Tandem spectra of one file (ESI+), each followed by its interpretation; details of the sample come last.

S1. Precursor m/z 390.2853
#1 149.0236 999 <C8H5O3+>
#2 99.0442 156 <C5H7O2+>
#3 71.0859 153 <C5H11+>
#4 97.0649 150 <C6H9O+>
#5 57.0704 118 <C4H9+>
#6 123.0808 105
#7 113.0599 103 <C6H9O2+>
#8 167.0342 70 <C8H7O4+>
#9 95.0855 64 <C7H11+>
#10 111.0806 57 <C7H11O+>
#11 101.0599 55 <C5H9O2+>
#12 99.0805 51 <C6H11O+>
#13 115.0756 50 <C6H11O2+>
#14 123.1170 44 <C9H15+>
#15 55.0548 44 <C4H7+>
#16 125.0964 41 <C8H13O+>
#17 109.0650 40 <C7H9O+>
#18 83.0858 40
#19 59.0497 40
#20 109.1015 38
#21 127.0755 36
#22 107.0857 36
#23 57.0341 35
#24 150.0269 34
#25 125.0600 34
#26 93.0701 33
#27 121.1015 30
#28 85.0285 28
#29 139.1122 28
#30 71.0495 27
#31 95.0492 26
#32 137.0966 26
#33 69.0702 24
#34 81.0701 24
#35 74.0967 24
#36 169.0861 23
Annotation?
The ion is C20H40NO6+. This ion alone may not settle the call. (p = 0.96). RT = 4.1 min

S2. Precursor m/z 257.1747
#1 193.1593 999 <C13H21O+ loss of CH2O2 + H2O>
#2 121.1014 874
#3 99.0806 547 <C6H11O+ loss of C8H14O3>
#4 175.1485 534 <C13H19+ loss of CH6O4>
#5 221.1537 511 <C14H21O2+ loss of 2 H2O>
#6 123.1171 418 <C9H15+ loss of C5H10O4>
#7 135.1172 377 <C10H15+ loss of C4H10O4>
#8 95.0856 350 <C7H11+ loss of C7H14O4>
#9 85.0650 307 <C5H9O+ loss of C9H16O3>
#10 257.1750 271 <C14H25O4+ precursor>
#11 97.0649 267 <C6H9O+ loss of C8H16O3>
#12 109.1014 231 <C8H13+ loss of C6H12O4>
#13 123.0807 225
#14 107.0858 224 <C8H11+ loss of C6H14O4>
#15 119.0859 216 <C9H11+ loss of C5H14O4>
#16 93.0700 211 <C7H9+ loss of C7H16O4>
#17 133.1015 198 <C10H13+ loss of C4H12O4>
#18 81.0701 198 <C6H9+ loss of C8H16O4>
#19 83.0857 192 <C6H11+ loss of C8H14O4>
#20 69.0703 185 <C5H9+ loss of C9H16O4>
#21 147.1171 173 <C11H15+ loss of C3H10O4>
#22 163.1483 166
#23 101.0600 157 <C5H9O2+ loss of C9H16O2>
#24 69.0339 133
#25 125.0967 129 <C8H13O+ loss of C6H12O3>
#26 199.1696 127
#27 111.0807 118 <C7H11O+ loss of C7H14O3>
#28 194.1626 117
#29 176.1520 117
#30 97.1013 108 <C7H13+ loss of C7H12O4>
#31 113.0599 100
#32 137.0967 90 <C9H13O+ loss of C5H12O3>
#33 67.0547 88 <C5H7+ loss of C9H18O4>
#34 139.1122 87
#35 187.1487 84
#36 122.1047 83
Which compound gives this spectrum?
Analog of Dodecanedioic acid (O=C(O)CCCCCCCCCCC(=O)O); mass difference +26.0157, +C2H2. Likely C14H24O4, observed as [M+H]+. The scaffold is a hypothesis. RT = 4.0 min

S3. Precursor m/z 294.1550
#1 115.0755 999 <C6H11O2+ loss of C6H13NO5>
#2 136.0761 927
#3 113.0599 716 <C6H9O2+ loss of C6H15NO5>
#4 97.0650 394 <C6H9O+ loss of C6H15NO6>
#5 83.0493 370 <C5H7O+>
#6 86.0966 360
#7 101.0599 355 <C5H9O2+ loss of C7H15NO5>
#8 95.0492 347 <C6H7O+ loss of C6H17NO6>
#9 84.0810 310
#10 99.0442 262 <C5H7O2+ loss of C7H17NO5>
#11 109.0650 215 <C7H9O+ loss of C5H15NO6>
#12 120.0810 208
#13 165.0911 195 <C10H13O2+ loss of C2H11NO5>
#14 70.0655 193
#15 201.0763 192 <C9H13O5+ loss of C3H11NO2>
#16 155.0706 177 <C8H11O3+ loss of C4H13NO4>
#17 80.9479 170
#18 85.0287 169 <C4H5O2+>
#19 111.0444 167 <C6H7O2+ loss of C6H17NO5>
#20 57.0341 160 <C3H5O+>
#21 111.0806 149 <C7H11O+ loss of C5H13NO6>
#22 95.0856 144 <C7H11+ loss of C5H13NO7>
#23 127.0755 129 <C7H11O2+ loss of C5H13NO5>
#24 166.0864 124 <C9H12NO2+ loss of C3H12O5>
#25 131.0709 123 <C6H11O3+ loss of C6H13NO4>
#26 125.0600 113 <C7H9O2+ loss of C5H15NO5>
#27 155.1067 113 <C9H15O2+ loss of C3H9NO5>
#28 72.0812 107
#29 215.0889 103
#30 193.8807 102
#31 123.0809 98
#32 59.0496 98 <C3H7O+>
#33 85.0649 97 <C5H9O+>
#34 81.0702 96 <C6H9+>
#35 213.1124 90 <C11H17O4+ loss of CH7NO3>
#36 139.0757 89 <C8H11O2+ loss of C4H13NO5>
What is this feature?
The ion is C12H24NO7+. (p = 1.00). RT = 2.1 min

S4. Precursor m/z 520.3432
#1 184.0738 999 <C5H15NO4P+>
#2 104.1071 894 <C5H14NO+>
#3 86.0966 210 <C5H12N+>
#4 125.0002 83 <C2H6O4P+>
#5 185.0773 63
#6 60.0813 57 <C3H10N+>
#7 105.1106 40
#8 97.0650 36
#9 198.9750 33
#10 95.0856 26
#11 99.0442 26
#12 123.0809 22
#13 121.1015 20
Which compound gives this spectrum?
The ion is C26H51NO7P+. Likely class: Glycerophospholipids. (p = 1.00). RT = 5.1 min

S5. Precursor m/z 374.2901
#1 85.0286 999 <C4H5O2+>
#2 97.0649 504 <C6H9O+>
#3 123.1170 452 <C9H15+>
#4 123.0807 440
#5 95.0856 438 <C7H11+>
#6 121.1014 431
#7 109.1014 338 <C8H13+>
#8 113.0600 287 <C6H9O2+>
#9 69.0701 282 <C5H9+>
#10 99.0806 259 <C6H11O+>
#11 83.0857 248 <C6H11+>
#12 137.0967 238 <C9H13O+>
#13 109.0650 224 <C7H9O+>
#14 81.0701 221 <C6H9+>
#15 86.0319 220
#16 99.0442 215 <C5H7O2+>
#17 163.1482 215 <C12H19+>
#18 151.1485 211 <C11H19+>
#19 90.9767 204
#20 125.0964 198 <C8H13O+>
#21 101.0599 190 <C5H9O2+>
#22 107.0857 187 <C8H11+>
#23 111.0806 185 <C7H11O+>
#24 55.0548 184 <C4H7+>
#25 149.1326 183 <C11H17+>
#26 74.0967 168 <C4H12N+>
#27 169.0859 159 <C9H13O3+>
#28 111.0443 154 <C6H7O2+>
#29 93.0701 129 <C7H9+>
#30 91.8883 127
#31 141.0915 115 <C8H13O2+>
#32 85.0651 111 <C5H9O+>
#33 119.0860 110 <C9H11+>
#34 60.0813 107 <C3H10N+>
#35 127.1120 105 <C8H15O+>
#36 115.0756 97 <C6H11O2+>
What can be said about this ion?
[M+H]+ of CAR 13:0;O, C20H39NO5 (rule-based lipid annotation). RT = 4.9 min

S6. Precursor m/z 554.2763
#1 148.0041 999
#2 97.0649 174 <C6H9O+>
#3 429.2607 130 <C24H38NaO5+ loss of C2H7NO3S>
#4 177.0548 124 <C10H9O3+>
#5 123.0807 83
#6 70.0655 75 <C4H8N+>
#7 482.2350 62
#8 86.0964 61 <C5H12N+>
#9 145.0286 61 <C9H5O2+>
#10 411.2494 59
#11 412.1340 52
#12 523.8312 51
#13 487.9682 50
#14 229.0099 48
#15 189.9946 48 <C7H5NNaO2S+>
#16 384.2758 47 <C21H38NO5+ loss of C5H7NaO3S>
#17 109.0651 45 <C7H9O+>
#18 173.1096 44
#19 85.0285 43 <C4H5O2+>
#20 156.1137 42
#21 161.0580 42 <C8H10NaO2+>
#22 131.0705 41 <C6H11O3+>
#23 225.1610 38
Annotation?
Likely formula C26H45NO8S ([M+Na]+, ion C26H45NNaO8S+). Likely class: Steroids and steroid derivatives. (p = 0.98). RT = 3.0 min.
Structure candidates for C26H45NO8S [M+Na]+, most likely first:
- CC(CCC(=O)NCCS(=O)(=O)O)C1CCC2(O)C3C(O)CC4CC(O)CC(O)C4(C)C3CCC12C: 0.07
- CC(CCC(=O)NCCS(=O)(=O)O)C1CCC2C3C(O)C(O)C4CC(O)CCC4(C)C3CC(O)C12C (in silico): 0.06
- CC(CCC(=O)NCCS(=O)(=O)O)C1CCC2C3C(O)C(O)C4CC(O)C(O)CC4(C)C3CCC12C (in silico): 0.04
- other: 0.83

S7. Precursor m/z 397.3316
#1 109.1014 999 <C8H13+>
#2 123.1171 379 <C9H15+>
#3 95.0856 313 <C7H11+>
#4 81.0701 255 <C6H9+>
#5 69.0702 236 <C5H9+>
#6 137.1328 216 <C10H17+>
#7 57.0704 167 <C4H9+>
#8 151.1482 163 <C11H19+>
#9 83.0857 143 <C6H11+>
#10 97.1014 139 <C7H13+>
#11 123.0806 131
#12 55.0547 113 <C4H7+>
#13 167.1434 109 <C11H19O+>
#14 125.0964 107 <C8H13O+>
#15 191.1799 105 <C14H23+>
#16 80.9481 96
#17 91.8889 93
#18 107.0857 93 <C8H11+>
#19 179.1796 87 <C13H23+>
#20 177.1644 84 <C13H21+>
#21 311.1452 82
#22 267.9754 80
#23 264.2937 79
#24 175.1484 76 <C13H19+>
#25 92.0222 75
#26 93.0699 75 <C7H9+>
#27 129.0549 73 <C6H9O3+>
#28 150.1779 70
#29 81.0452 70
#30 159.9872 69
#31 50.9684 62
#32 68.0779 56
What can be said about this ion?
Likely formula C24H44O4 ([M+H]+, ion C24H45O4+). (p = 0.76). RT = 6.1 min

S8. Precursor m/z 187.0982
#1 149.0825 999 <C7H9N4+ loss of C3H2>
#2 148.0873 970 <C8H10N3+ loss of C2HN>
#3 107.0606 443 <C6H7N2+ loss of C4H4N2>
#4 67.0295 260 <C3H3N2+ loss of C7H8N2>
#5 80.0498 164 <C5H6N+ loss of C5H5N3>
#6 108.0558 159 <C5H6N3+ loss of C5H5N>
#7 122.0715 138 <C6H8N3+ loss of C4H3N>
#8 173.0826 138 <C9H9N4+ loss of CH2>
#9 66.0343 136 <C4H4N+ loss of C6H7N3>
#10 148.0748 126 <C7H8N4+•>
#11 124.0874 123
#12 150.0902 119
#13 147.0668 110 <C7H7N4+ loss of C3H4>
#14 110.0716 95 <C5H8N3+ loss of C5H3N>
#15 163.0978 83
#16 147.0796 74
#17 56.0500 69 <C3H6N+ loss of C7H5N3>
#18 81.0449 61 <C4H5N2+ loss of C6H6N2>
#19 120.0561 58 <C6H6N3+ loss of C4H5N>
#20 121.9731 58
#21 161.0823 56 <C8H9N4+ loss of C2H2>
#22 132.0557 51 <C7H6N3+ loss of C3H5N>
#23 148.9965 50
#24 106.0528 48
#25 109.0761 48 <C6H9N2+ loss of C4H2N2>
#26 141.0537 47
#27 167.0068 46
#28 108.9044 44
#29 111.0793 43
#30 83.0605 41 <C4H7N2+ loss of C6H4N2>
#31 149.9309 40
#32 147.9318 37
#33 146.0714 37
#34 151.1105 36
#35 95.0606 35
#36 106.9047 35
What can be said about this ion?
Ion formula probably C10H11N4+. (p = 0.56). RT = 7.3 min

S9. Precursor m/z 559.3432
#1 253.1951 999 <C19H25+>
#2 126.0222 374 <C2H8NO3S+>
#3 271.2052 309 <C19H27O+>
#4 488.2829 211 <C28H42NO4S+ loss of H9NO3>
#5 254.1986 197
#6 83.0857 192 <C6H11+>
#7 234.0798 178 <C9H16NO4S+>
#8 123.0807 160
#9 159.1172 124 <C12H15+>
#10 95.0858 120 <C7H11+>
#11 145.1019 119 <C11H13+>
#12 213.1642 109 <C16H21+>
#13 81.0702 108 <C6H9+>
#14 107.0858 107 <C8H11+>
#15 307.2426 105
#16 109.0652 94 <C7H9O+>
#17 489.2877 93
#18 97.0651 92 <C6H9O+>
#19 123.0420 92
#20 363.2695 91
#21 171.1173 91 <C13H15+>
#22 199.1488 88 <C15H19+>
#23 109.1015 83 <C8H13+>
#24 506.2950 73 <C28H44NO5S+ loss of 2 H2O + NH3>
#25 211.1486 73 <C16H19+>
#26 227.1798 66 <C17H23+>
#27 236.0958 62 <C9H18NO4S+>
#28 101.0601 62 <C5H9O2+>
#29 121.1016 61
#30 225.1641 60 <C17H21+>
#31 178.0536 58 <C6H12NO3S+>
#32 157.1015 57 <C12H13+>
#33 364.2723 57
#34 133.1016 57 <C10H13+>
#35 185.1330 56 <C14H17+>
#36 135.1174 56 <C10H15+>
Best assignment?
Likely formula C28H47NO7S ([M+NH4]+, ion C28H51N2O7S+). (p = 0.78). RT = 3.9 min.
Structure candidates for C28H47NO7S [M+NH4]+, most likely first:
- CC(C=CC(C)C1CCC2C3C(O)CC4CC(O)CCC4(C)C3CC(O)C12C)C(=O)NCCS(=O)(=O)O (in silico): 0.17
- other: 0.83

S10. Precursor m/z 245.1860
#1 86.0966 999 <C5H12N+ loss of C7H13NO3>
#2 153.0549 183
#3 107.0857 150 <C8H11+ loss of C4H14N2O3>
#4 151.0756 148
#5 109.0651 137 <C7H9O+ loss of C5H16N2O2>
#6 169.0863 115
#7 123.0808 76
#8 245.1863 70 <C12H25N2O3+ precursor>
#9 69.0703 68 <C5H9+ loss of C7H16N2O3>
#10 111.0445 67 <C6H7O2+ loss of C6H18N2O>
#11 229.1072 66
#12 83.0493 61 <C5H7O+ loss of C7H18N2O2>
#13 165.0910 54
#14 85.0286 52 <C4H5O2+ loss of C8H20N2O>
#15 61.0401 48
#16 97.0649 40 <C6H9O+ loss of C6H16N2O2>
#17 129.0549 31
#18 87.0999 31
#19 211.0967 28
#20 132.1021 27
#21 111.0809 27
#22 82.0159 25
#23 81.0702 23
#24 125.0597 23
#25 143.0705 23
#26 91.8888 23
#27 103.0388 23
#28 133.0647 22
#29 99.0441 22
#30 107.0383 22
#31 95.0493 21
#32 191.1069 21
#33 94.9509 21
Which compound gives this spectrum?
Likely formula C12H24N2O3 ([M+H]+, ion C12H25N2O3+). Likely class: Carboxylic acids and derivatives. (p = 0.90). RT = 1.6 min.
Structure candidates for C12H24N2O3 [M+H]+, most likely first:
- Leucylleucine, CC(C)CC(N)C(=O)NC(CC(C)C)C(=O)O: 0.26
- H-Leu-Ile-OH, CCC(C)C(NC(=O)C(N)CC(C)C)C(=O)O: 0.08
- other: 0.66

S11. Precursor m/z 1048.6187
#1 462.2674 999
#2 126.0222 834 <C2H8NO3S+>
#3 337.2527 707
#4 319.2421 394
#5 480.2779 358
#6 227.1431 330 <C16H19O+>
#7 209.1328 319
#8 463.2708 302
#9 208.0641 254 <C7H14NO4S+>
#10 498.2885 173
#11 338.2560 163
#12 213.1641 162 <C16H21+>
#13 159.1169 157 <C12H15+>
#14 199.1486 157 <C15H19+>
#15 227.1795 116 <C17H23+>
#16 481.2813 106
#17 320.2455 92
#18 145.1014 76 <C11H13+>
#19 241.1949 74 <C18H25+>
#20 107.0857 73 <C8H11+>
#21 185.1328 68 <C14H17+>
#22 211.1485 67 <C16H19+>
#23 147.1171 65 <C11H15+>
#24 157.1013 62 <C12H13+>
#25 225.1638 62 <C17H21+>
#26 135.1171 57 <C10H15+>
#27 105.0700 56 <C8H9+>
#28 516.3004 54
#29 85.0649 54 <C5H9O+>
#30 133.1015 53 <C10H13+>
#31 210.1362 52
#32 499.2926 51
#33 228.1465 51
#34 171.1171 48 <C13H15+>
#35 81.0701 47 <C6H9+>
#36 119.0858 47 <C9H11+>
Best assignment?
The ion is C52H94N3O14S2+. This ion alone may not settle the call. (p = 0.98). RT = 3.5 min

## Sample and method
Organism: Mus musculus
Mass spectrometer: Q Exactive
Preparation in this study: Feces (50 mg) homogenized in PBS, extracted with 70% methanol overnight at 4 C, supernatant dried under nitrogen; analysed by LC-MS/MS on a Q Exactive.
Material: feces
Treatment: mono-colonized with Closhidium histolytica
Project: Mono-Colonized GF Reporter Mice
Tags: Germ-free, Mouse
